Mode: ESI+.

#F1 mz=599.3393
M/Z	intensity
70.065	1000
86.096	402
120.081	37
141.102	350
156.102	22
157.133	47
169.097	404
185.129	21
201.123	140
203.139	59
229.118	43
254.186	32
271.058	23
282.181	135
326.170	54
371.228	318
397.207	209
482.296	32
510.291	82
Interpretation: Ion C27H47N6O9+, likely [M+H]+ of C27H46N6O9; structure open. Likely class: Polypeptides. Estimated probability 0.99. It comes off at 4.2 min.
Peak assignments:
- 510.291 C24H40N5O7+ (C3H7NO2 lost)
- 397.207 C18H29N4O6+
- 326.170 C15H24N3O5+
- 282.181 C14H24N3O3+
- 229.118 C10H17N2O4+
- 203.139 C9H19N2O3+
- 201.123 C9H17N2O3+
- 169.097 C8H13N2O2+
- 157.133 C8H17N2O+
- 141.102 C7H13N2O+
- 86.096 C5H12N+
- 70.065 C4H8N+

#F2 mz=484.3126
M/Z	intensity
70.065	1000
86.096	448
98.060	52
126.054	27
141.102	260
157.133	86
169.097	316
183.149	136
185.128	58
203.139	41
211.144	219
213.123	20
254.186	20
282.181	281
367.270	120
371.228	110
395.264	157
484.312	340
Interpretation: Ion C23H42N5O6+, likely [M+H]+ of C23H41N5O6; structure open. Estimated probability 0.99. It comes off at 4.1 min.
Possible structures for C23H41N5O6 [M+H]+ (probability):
- 0.09 CCC(C)C(N)C(=O)N1CCCC1C(=O)NC(C)C(=O)NC(C(=O)NC(C)C(=O)O)C(C)CC (in silico)
- 0.03 CCC(C)C(NC(=O)C(C)NC(=O)C1CCCN1C(=O)C(N)CC(C)C)C(=O)NC(C)C(=O)O (in silico)
- 0.88 other
Peak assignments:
- 484.312 precursor
- 395.264 C20H35N4O4+ (C3H7NO2 lost)
- 371.228 C17H31N4O5+
- 367.270 C19H35N4O3+
- 282.181 C14H24N3O3+
- 211.144 C11H19N2O2+
- 203.139 C9H19N2O3+
- 185.128 C9H17N2O2+
- 183.149 C10H19N2O+
- 169.097 C8H13N2O2+
- 157.133 C8H17N2O+
- 141.102 C7H13N2O+
- 98.060 C5H8NO+
- 86.096 C5H12N+
- 70.065 C4H8N+

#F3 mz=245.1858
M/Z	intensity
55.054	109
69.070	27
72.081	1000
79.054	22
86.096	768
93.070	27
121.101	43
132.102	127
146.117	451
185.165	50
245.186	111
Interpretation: Ion C12H25N2O3+, likely [M+H]+ of C12H24N2O3; structure open. Likely class: Carboxylic acids and derivatives. Estimated probability 0.99. It comes off at 4.1 min.
Peak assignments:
- 245.186 precursor
- 185.165 C10H21N2O+ (C2H4O2 lost)
- 146.117 C7H16NO2+ (C5H9NO lost)
- 132.102 C6H14NO2+
- 121.101 C9H13+
- 86.096 C5H12N+
- 72.081 C4H10N+
- 55.054 C4H7+

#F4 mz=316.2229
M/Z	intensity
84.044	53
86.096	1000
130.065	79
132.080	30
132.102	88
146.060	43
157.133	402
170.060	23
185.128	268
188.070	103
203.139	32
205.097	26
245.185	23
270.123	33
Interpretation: Ion C15H30N3O4+, likely [M+H]+ of C15H29N3O4; structure open. Estimated probability 0.97. It comes off at 4.1 min.
Possible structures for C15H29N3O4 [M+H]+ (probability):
- 0.13 Leu-Ala-Leu, CC(C)CC(N)C(=O)NC(C)C(=O)NC(CC(C)C)C(=O)O
- 0.87 other
Peak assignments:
- 185.128 C9H17N2O2+
- 157.133 C8H17N2O+
- 146.060 C9H8NO+
- 132.102 C6H14NO2+
- 130.065 C9H8N+
- 86.096 C5H12N+
- 84.044 C4H6NO+

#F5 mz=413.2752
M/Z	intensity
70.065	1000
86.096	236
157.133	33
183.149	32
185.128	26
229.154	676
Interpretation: Ion C20H37N4O5+, likely [M+H]+ of C20H36N4O5; structure open. Likely class: Polypeptides. Estimated probability 0.99. It comes off at 4.0 min.
Peak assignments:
- 229.154 C11H21N2O3+
- 86.096 C5H12N+
- 70.065 C4H8N+

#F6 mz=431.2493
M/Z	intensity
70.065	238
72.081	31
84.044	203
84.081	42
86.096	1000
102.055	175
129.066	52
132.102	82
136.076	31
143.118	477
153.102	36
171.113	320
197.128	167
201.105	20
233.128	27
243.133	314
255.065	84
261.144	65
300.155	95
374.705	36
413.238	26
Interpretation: Ion C19H35N4O7+, likely [M+H]+ of C19H34N4O7; structure open. Likely class: Polypeptides. Estimated probability 0.98. It comes off at 4.2 min.
Peak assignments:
- 300.155 C13H22N3O5+
- 261.144 C11H21N2O5+
- 243.133 C11H19N2O4+
- 197.128 C10H17N2O2+
- 171.113 C8H15N2O2+
- 143.118 C7H15N2O+
- 132.102 C6H14NO2+
- 129.066 C5H9N2O2+
- 102.055 C4H8NO2+
- 86.096 C5H12N+
- 84.081 C5H10N+
- 84.044 C4H6NO+
- 70.065 C4H8N+

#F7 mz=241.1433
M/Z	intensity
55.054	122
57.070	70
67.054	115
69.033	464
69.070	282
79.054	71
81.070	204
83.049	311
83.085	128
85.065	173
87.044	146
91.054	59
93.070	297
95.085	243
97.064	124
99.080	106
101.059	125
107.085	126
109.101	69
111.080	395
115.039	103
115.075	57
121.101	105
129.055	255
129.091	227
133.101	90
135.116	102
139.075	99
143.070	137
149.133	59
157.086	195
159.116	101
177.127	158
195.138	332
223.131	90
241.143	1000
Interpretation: Ion C13H21O4+, likely [M+H]+ of C13H20O4; structure open. Estimated probability 0.90. It comes off at 4.1 min.
Peak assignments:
- 241.143 precursor
- 195.138 C12H19O2+ (CH2O2 lost)
- 177.127 C12H17O+ (CH2O2 + H2O lost)
- 159.116 C12H15+ (CH6O4 lost)
- 157.086 C8H13O3+ (C5H8O lost)
- 149.133 C11H17+ (C2H4O4 lost)
- 143.070 C7H11O3+ (C6H10O lost)
- 139.075 C8H11O2+
- 135.116 C10H15+
- 133.101 C10H13+
- 129.091 C7H13O2+
- 129.055 C6H9O3+
- 121.101 C9H13+
- 115.075 C6H11O2+
- 115.039 C5H7O3+
- 111.080 C7H11O+
- 109.101 C8H13+
- 107.085 C8H11+
- 101.059 C5H9O2+
- 99.080 C6H11O+
- 97.064 C6H9O+
- 95.085 C7H11+
- 93.070 C7H9+
- 91.054 C7H7+
- 87.044 C4H7O2+
- 85.065 C5H9O+
- 83.085 C6H11+
- 83.049 C5H7O+
- 81.070 C6H9+
- 79.054 C6H7+
- 69.070 C5H9+
- 69.033 C4H5O+
- 67.054 C5H7+
- 57.070 C4H9+
- 55.054 C4H7+

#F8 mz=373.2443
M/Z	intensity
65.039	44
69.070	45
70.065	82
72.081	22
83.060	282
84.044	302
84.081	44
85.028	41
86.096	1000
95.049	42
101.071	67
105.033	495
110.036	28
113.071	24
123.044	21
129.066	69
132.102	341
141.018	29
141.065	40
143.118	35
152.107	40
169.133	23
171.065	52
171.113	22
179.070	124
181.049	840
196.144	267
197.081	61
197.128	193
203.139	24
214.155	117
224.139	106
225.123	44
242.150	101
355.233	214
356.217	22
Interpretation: Ion C17H33N4O5+, likely [M+H]+ of C17H32N4O5; structure open. Estimated probability 0.99. It comes off at 4.0 min.
Peak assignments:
- 355.233 C17H31N4O4+ (H2O lost)
- 242.150 C11H20N3O3+
- 225.123 C11H17N2O3+
- 224.139 C11H18N3O2+
- 214.155 C10H20N3O2+
- 197.128 C10H17N2O2+
- 197.081 C10H13O4+
- 196.144 C10H18N3O+
- 181.049 C9H9O4+
- 179.070 C10H11O3+
- 171.065 C8H11O4+
- 141.065 C6H9N2O2+
- 132.102 C6H14NO2+
- 129.066 C5H9N2O2+
- 105.033 C7H5O+
- 101.071 C4H9N2O+
- 95.049 C6H7O+
- 86.096 C5H12N+
- 85.028 C4H5O2+
- 84.081 C5H10N+
- 84.044 C4H6NO+
- 83.060 C4H7N2+
- 70.065 C4H8N+
- 69.070 C5H9+
- 65.039 C5H5+

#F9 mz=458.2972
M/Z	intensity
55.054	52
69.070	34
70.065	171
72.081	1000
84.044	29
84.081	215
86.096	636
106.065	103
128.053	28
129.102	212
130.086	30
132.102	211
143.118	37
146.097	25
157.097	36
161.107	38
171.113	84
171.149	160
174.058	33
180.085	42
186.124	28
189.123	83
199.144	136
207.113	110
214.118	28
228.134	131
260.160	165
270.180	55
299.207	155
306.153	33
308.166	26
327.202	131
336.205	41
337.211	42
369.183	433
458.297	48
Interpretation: Ion C21H40N5O6+, likely [M+H]+ of C21H39N5O6; structure open. Estimated probability 0.95. It comes off at 4.0 min.
Possible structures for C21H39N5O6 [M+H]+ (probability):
- 0.11 CC(C)CC(NC(=O)CNC(=O)C(C)NC(=O)C(NC(=O)C(N)C(C)C)C(C)C)C(=O)O (in silico)
- 0.89 other
Peak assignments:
- 458.297 precursor
- 337.211 C18H29N2O4+
- 327.202 C15H27N4O4+
- 299.207 C14H27N4O3+
- 270.180 C13H24N3O3+
- 260.160 C11H22N3O4+
- 228.134 C10H18N3O3+
- 207.113 C11H15N2O2+
- 199.144 C10H19N2O2+
- 189.123 C8H17N2O3+
- 171.149 C9H19N2O+
- 171.113 C8H15N2O2+
- 132.102 C6H14NO2+
- 129.102 C6H13N2O+
- 106.065 C7H8N+
- 86.096 C5H12N+
- 84.081 C5H10N+
- 72.081 C4H10N+
- 70.065 C4H8N+
- 55.054 C4H7+

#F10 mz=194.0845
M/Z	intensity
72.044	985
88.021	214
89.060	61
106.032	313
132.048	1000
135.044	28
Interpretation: Ion C7H16NO3S+, likely [M+H]+ of C7H15NO3S; structure open. Estimated probability 0.94. It comes off at 4.1 min.
Possible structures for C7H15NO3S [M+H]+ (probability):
- 0.10 CN(C)C(=S)OCCOCCO (in silico)
- 0.03 CC(OCCO)SC(=O)N(C)C (in silico)
- 0.87 other
Peak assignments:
- 132.048 C5H10NOS+ (C2H6O2 lost)
- 106.032 C3H8NOS+ (C4H8O2 lost)
- 89.060 C4H9O2+
- 88.021 C3H6NS+
- 72.044 C3H6NO+

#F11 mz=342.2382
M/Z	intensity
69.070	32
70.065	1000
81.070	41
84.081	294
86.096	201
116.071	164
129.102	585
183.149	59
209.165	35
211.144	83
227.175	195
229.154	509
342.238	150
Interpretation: Ion C17H32N3O4+, likely [M+H]+ of C17H31N3O4; structure open. Estimated probability 0.99. It comes off at 4.0 min.
Possible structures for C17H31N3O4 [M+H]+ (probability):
- 0.09 Ile-Ile-Pro, CCC(C)C(N)C(=O)NC(C(=O)N1CCCC1C(=O)O)C(C)CC
- 0.05 Ile-Leu-Pro, CCC(C)C(N)C(=O)NC(CC(C)C)C(=O)N1CCCC1C(=O)O
- 0.05 Leu-Ile-Pro, CCC(C)C(NC(=O)C(N)CC(C)C)C(=O)N1CCCC1C(=O)O
- 0.04 Leu-Leu-Pro, CC(C)CC(N)C(=O)NC(CC(C)C)C(=O)N1CCCC1C(=O)O
- 0.77 other
Peak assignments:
- 342.238 precursor
- 229.154 C11H21N2O3+
- 227.175 C12H23N2O2+
- 211.144 C11H19N2O2+
- 183.149 C10H19N2O+
- 129.102 C6H13N2O+
- 116.071 C5H10NO2+
- 86.096 C5H12N+
- 84.081 C5H10N+
- 81.070 C6H9+
- 70.065 C4H8N+

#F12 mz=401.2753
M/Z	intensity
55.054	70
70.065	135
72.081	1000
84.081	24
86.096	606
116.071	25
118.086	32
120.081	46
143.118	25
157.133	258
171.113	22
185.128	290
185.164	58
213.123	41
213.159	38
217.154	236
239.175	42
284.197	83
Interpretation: Ion C19H37N4O5+, likely [M+H]+ of C19H36N4O5; structure open. Estimated probability 1.00. It comes off at 4.1 min.
Possible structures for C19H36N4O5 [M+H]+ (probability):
- 0.29 CCC(C)C(NC(=O)C(C)N)C(=O)NC(C(=O)NC(C(=O)O)C(C)C)C(C)C
- 0.03 CC(C)CC(NC(=O)C(C)N)C(=O)NC(C(=O)NC(C(=O)O)C(C)C)C(C)C (in silico)
- 0.68 other
Peak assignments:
- 284.197 C14H26N3O3+
- 239.175 C13H23N2O2+
- 217.154 C10H21N2O3+
- 213.123 C10H17N2O3+
- 185.164 C10H21N2O+
- 185.128 C9H17N2O2+
- 157.133 C8H17N2O+
- 120.081 C8H10N+
- 86.096 C5H12N+
- 72.081 C4H10N+
- 70.065 C4H8N+
- 55.054 C4H7+

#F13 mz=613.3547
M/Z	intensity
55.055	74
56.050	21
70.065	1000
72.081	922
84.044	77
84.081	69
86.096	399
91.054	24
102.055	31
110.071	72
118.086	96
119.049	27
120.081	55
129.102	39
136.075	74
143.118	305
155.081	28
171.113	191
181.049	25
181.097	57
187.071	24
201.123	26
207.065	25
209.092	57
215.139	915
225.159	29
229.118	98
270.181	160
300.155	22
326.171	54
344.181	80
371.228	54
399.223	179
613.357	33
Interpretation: Ion C28H49N6O9+, likely [M+H]+ of C28H48N6O9; structure open. Estimated probability 0.98. It comes off at 4.1 min.
Peak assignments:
- 613.357 precursor
- 399.223 C18H31N4O6+
- 344.181 C15H26N3O6+
- 326.171 C15H24N3O5+
- 270.181 C13H24N3O3+
- 229.118 C10H17N2O4+
- 215.139 C10H19N2O3+
- 209.092 C10H13N2O3+
- 181.097 C9H13N2O2+
- 171.113 C8H15N2O2+
- 143.118 C7H15N2O+
- 136.075 C8H10NO+
- 120.081 C8H10N+
- 118.086 C5H12NO2+
- 110.071 C5H8N3+
- 86.096 C5H12N+
- 84.081 C5H10N+
- 84.044 C4H6NO+
- 72.081 C4H10N+
- 70.065 C4H8N+
- 55.055 C4H7+

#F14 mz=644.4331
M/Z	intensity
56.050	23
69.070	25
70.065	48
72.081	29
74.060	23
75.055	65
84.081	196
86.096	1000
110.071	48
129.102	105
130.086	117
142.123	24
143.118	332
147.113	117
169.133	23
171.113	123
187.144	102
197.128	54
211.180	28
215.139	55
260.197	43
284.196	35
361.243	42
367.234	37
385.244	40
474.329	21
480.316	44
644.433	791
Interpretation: Ion C30H58N7O8+, likely [M+H]+ of C30H57N7O8; structure open. Likely class: Carboxylic acids and derivatives. Estimated probability 0.97. It comes off at 4.0 min.
Peak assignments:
- 644.433 precursor
- 480.316 C24H42N5O5+
- 385.244 C18H33N4O5+
- 260.197 C12H26N3O3+
- 215.139 C10H19N2O3+
- 197.128 C10H17N2O2+
- 187.144 C9H19N2O2+
- 171.113 C8H15N2O2+
- 147.113 C6H15N2O2+
- 143.118 C7H15N2O+
- 130.086 C6H12NO2+
- 129.102 C6H13N2O+
- 110.071 C5H8N3+
- 86.096 C5H12N+
- 84.081 C5H10N+
- 75.055 C2H7N2O+
- 70.065 C4H8N+

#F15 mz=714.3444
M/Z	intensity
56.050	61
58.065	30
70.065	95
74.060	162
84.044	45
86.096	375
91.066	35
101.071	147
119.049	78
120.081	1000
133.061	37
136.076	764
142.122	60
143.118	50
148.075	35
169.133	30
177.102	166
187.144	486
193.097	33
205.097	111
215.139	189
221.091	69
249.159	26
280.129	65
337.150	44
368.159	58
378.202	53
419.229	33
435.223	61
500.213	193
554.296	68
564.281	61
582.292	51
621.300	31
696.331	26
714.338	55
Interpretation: Ion C34H48N7O10+, likely [M+H]+ of C34H47N7O10; structure open. Likely class: Polypeptides. Estimated probability 0.97. It comes off at 4.2 min.
Possible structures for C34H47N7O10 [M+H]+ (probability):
- 0.17 CC(C)CC(NC(=O)C(N)C(C)O)C(=O)NC(Cc1ccc(O)cc1)C(=O)NCC(=O)NC(Cc1ccccc1)C(=O)NC(CC(N)=O)C(=O)O (in silico)
- 0.83 other
Peak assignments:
- 714.338 precursor
- 582.292 C30H40N5O7+
- 500.213 C24H30N5O7+
- 378.202 C19H28N3O5+
- 368.159 C20H22N3O4+
- 337.150 C15H21N4O5+
- 280.129 C13H18N3O4+
- 221.091 C11H13N2O3+
- 215.139 C10H19N2O3+
- 205.097 C11H13N2O2+
- 187.144 C9H19N2O2+
- 177.102 C10H13N2O+
- 143.118 C7H15N2O+
- 142.122 C8H16NO+
- 136.076 C8H10NO+
- 120.081 C8H10N+
- 119.049 C8H7O+
- 101.071 C4H9N2O+
- 86.096 C5H12N+
- 84.044 C4H6NO+
- 74.060 C3H8NO+
- 70.065 C4H8N+
- 56.050 C3H6N+

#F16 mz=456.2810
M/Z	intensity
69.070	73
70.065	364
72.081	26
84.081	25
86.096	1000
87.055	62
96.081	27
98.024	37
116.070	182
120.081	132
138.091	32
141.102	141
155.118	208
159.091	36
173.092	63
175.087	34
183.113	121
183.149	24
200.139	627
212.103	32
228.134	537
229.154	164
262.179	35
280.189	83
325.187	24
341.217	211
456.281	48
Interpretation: Ion C21H38N5O6+, likely [M+H]+ of C21H37N5O6; structure open. Estimated probability 0.98. It comes off at 4.1 min.
Peak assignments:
- 456.281 precursor
- 341.217 C16H29N4O4+
- 229.154 C11H21N2O3+
- 228.134 C10H18N3O3+
- 200.139 C9H18N3O2+
- 183.113 C9H15N2O2+
- 173.092 C7H13N2O3+
- 155.118 C8H15N2O+
- 141.102 C7H13N2O+
- 120.081 C8H10N+
- 116.070 C5H10NO2+
- 87.055 C3H7N2O+
- 86.096 C5H12N+
- 70.065 C4H8N+
- 69.070 C5H9+

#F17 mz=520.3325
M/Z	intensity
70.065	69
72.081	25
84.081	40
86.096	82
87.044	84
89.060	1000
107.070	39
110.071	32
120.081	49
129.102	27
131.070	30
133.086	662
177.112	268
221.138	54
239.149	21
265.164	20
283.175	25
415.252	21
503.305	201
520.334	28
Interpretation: The ion is C22H50NO12+. Likely class: Organooxygen compounds. Estimated probability 0.98. It comes off at 4.2 min.
Peak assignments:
- 520.334 precursor
- 503.305 C22H47O12+ (NH3 lost)
- 221.138 C10H21O5+
- 177.112 C8H17O4+
- 133.086 C6H13O3+
- 89.060 C4H9O2+
- 87.044 C4H7O2+

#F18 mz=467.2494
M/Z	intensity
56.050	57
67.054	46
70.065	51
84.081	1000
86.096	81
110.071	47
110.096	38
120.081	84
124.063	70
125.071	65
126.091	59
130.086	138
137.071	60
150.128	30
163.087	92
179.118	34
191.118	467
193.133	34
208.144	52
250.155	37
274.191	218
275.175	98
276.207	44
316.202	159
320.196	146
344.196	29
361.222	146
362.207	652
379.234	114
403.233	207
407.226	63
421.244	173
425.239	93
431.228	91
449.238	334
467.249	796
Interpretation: Ion C22H35N4O7+, likely [M+H]+ of C22H34N4O7; structure open. Estimated probability 0.95. It comes off at 4.3 min.
Peak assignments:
- 467.249 precursor
- 449.238 C22H33N4O6+ (H2O lost)
- 431.228 C22H31N4O5+ (2 H2O lost)
- 425.239 C20H33N4O6+ (C2H2O lost)
- 421.244 C21H33N4O5+ (CH2O2 lost)
- 403.233 C21H31N4O4+ (CH2O2 + H2O lost)
- 379.234 C19H31N4O4+ (C3H4O3 lost)
- 362.207 C19H28N3O4+
- 320.196 C17H26N3O3+
- 316.202 C18H26N3O2+
- 276.207 C16H26N3O+
- 275.175 C16H23N2O2+
- 274.191 C16H24N3O+
- 208.144 C11H18N3O+
- 191.118 C11H15N2O+
- 163.087 C9H11N2O+
- 137.071 C7H9N2O+
- 130.086 C6H12NO2+
- 126.091 C7H12NO+
- 125.071 C6H9N2O+
- 120.081 C8H10N+
- 110.071 C5H8N3+
- 86.096 C5H12N+
- 84.081 C5H10N+
- 70.065 C4H8N+
- 67.054 C5H7+
- 56.050 C3H6N+

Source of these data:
Sample origin: Mus musculus
Mass spectrometer: Q Exactive
Study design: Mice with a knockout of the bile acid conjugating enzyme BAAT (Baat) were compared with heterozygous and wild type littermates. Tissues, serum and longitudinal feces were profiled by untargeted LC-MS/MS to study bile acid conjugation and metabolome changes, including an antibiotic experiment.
Material: cecum
Extract: 70% methanol
Data set: BAAT knockout mouse metabolome
Accession: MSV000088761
